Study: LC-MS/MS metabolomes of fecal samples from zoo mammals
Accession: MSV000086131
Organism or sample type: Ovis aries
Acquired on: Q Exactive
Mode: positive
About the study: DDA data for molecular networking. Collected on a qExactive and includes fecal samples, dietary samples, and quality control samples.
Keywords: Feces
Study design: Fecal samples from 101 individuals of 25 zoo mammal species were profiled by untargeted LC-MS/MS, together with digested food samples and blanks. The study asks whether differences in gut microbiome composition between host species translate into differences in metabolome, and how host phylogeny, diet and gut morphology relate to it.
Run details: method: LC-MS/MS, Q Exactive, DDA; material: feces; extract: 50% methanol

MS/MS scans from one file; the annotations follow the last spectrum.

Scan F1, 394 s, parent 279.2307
# High [50-100%]
57.0702 [C4H9+]	67.0543 [C5H7+]	81.0698 [C6H9+]	85.1011 [C6H13+]	95.0854 [C7H11+]	109.1011 [C8H13+]	113.0960 [C7H13O+]	279.2314 [C18H31O2+ precursor]
# Mid [15-50%]
121.1010 [C9H13+]	123.1167 [C9H15+]	127.1116 [C8H15O+]	133.1011 [C10H13+]	135.1168 [C10H15+]	149.1325 [C11H17+]
Scan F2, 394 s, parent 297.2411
# High [50-100%]
57.0702 [C4H9+]	67.0543 [C5H7+]	81.0698 [C6H9+]	85.1011 [C6H13+]	95.0855 [C7H11+]	109.1012 [C8H13+]	113.0960 [C7H13O+]	135.1167 [C10H15+]	279.2316 [C18H31O2+]
# Mid [15-50%]
121.1011 [C9H13+]	123.1168 [C9H15+]	127.1116 [C8H15O+]	133.1011 [C10H13+]	149.1324 [C11H17+]
Scan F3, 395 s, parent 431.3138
# High [50-100%]
253.1947 [C19H25+]
# Mid [15-50%]
85.0647 [C5H9O+]	113.0596 [C6H9O2+]	215.1792 [C16H23+]	269.1895 [C19H25O+]	271.2052 [C19H27O+]	283.2411 [C21H31+]	395.2936 [C27H39O2+]	413.3041 [C27H41O3+]
# Low [0-15%]
121.1010 [C9H13+]	251.1789	355.2623 [C24H35O2+]	377.2838 [C27H37O+]	431.3170 [C27H43O4+ precursor]
Scan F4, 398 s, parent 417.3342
# High [50-100%]
257.2259 [C19H29+]
# Mid [15-50%]
85.0647 [C5H9O+]	113.0596 [C6H9O2+]	135.1166 [C10H15+]	147.1167 [C11H15+]	161.1324 [C12H17+]	175.1480 [C13H19+]	255.2103 [C19H27+]	273.2208 [C19H29O+]	285.2572 [C21H33+]	417.3358 [C27H45O3+ precursor]
# Low [0-15%]
95.0854 [C7H11+]	215.1792 [C16H23+]	381.3140 [C27H41O+]
Scan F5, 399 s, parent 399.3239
# High [50-100%]
257.2260 [C19H29+]
# Mid [15-50%]
85.0647 [C5H9O+]	113.0596 [C6H9O2+]	147.1167 [C11H15+]	161.1323 [C12H17+]	175.1478 [C13H19+]	339.2672 [C24H35O+]	357.2785 [C24H37O2+]	358.2816	399.3274 [C27H43O2+ precursor]
# Low [0-15%]
95.0856 [C7H11+]	121.1010 [C9H13+]	135.1167 [C10H15+]	149.1324 [C11H17+]

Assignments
F1 (279.2307): The ion is C18H31O2+. Likely class: Fatty Acyls. Confidence 1.00. Co-elutes with F2, which gives this ion as a fragment: possibly formed in the source.
F2 (297.2411): The ion is C18H33O3+.
F3 (431.3138): Ion formula probably C27H43O4+. Likely class: Steroids and steroid derivatives. Confidence 0.81.
F4 (417.3342): The ion is C27H45O3+. Confidence 1.00.
F5 (399.3239): The ion is C27H43O2+.
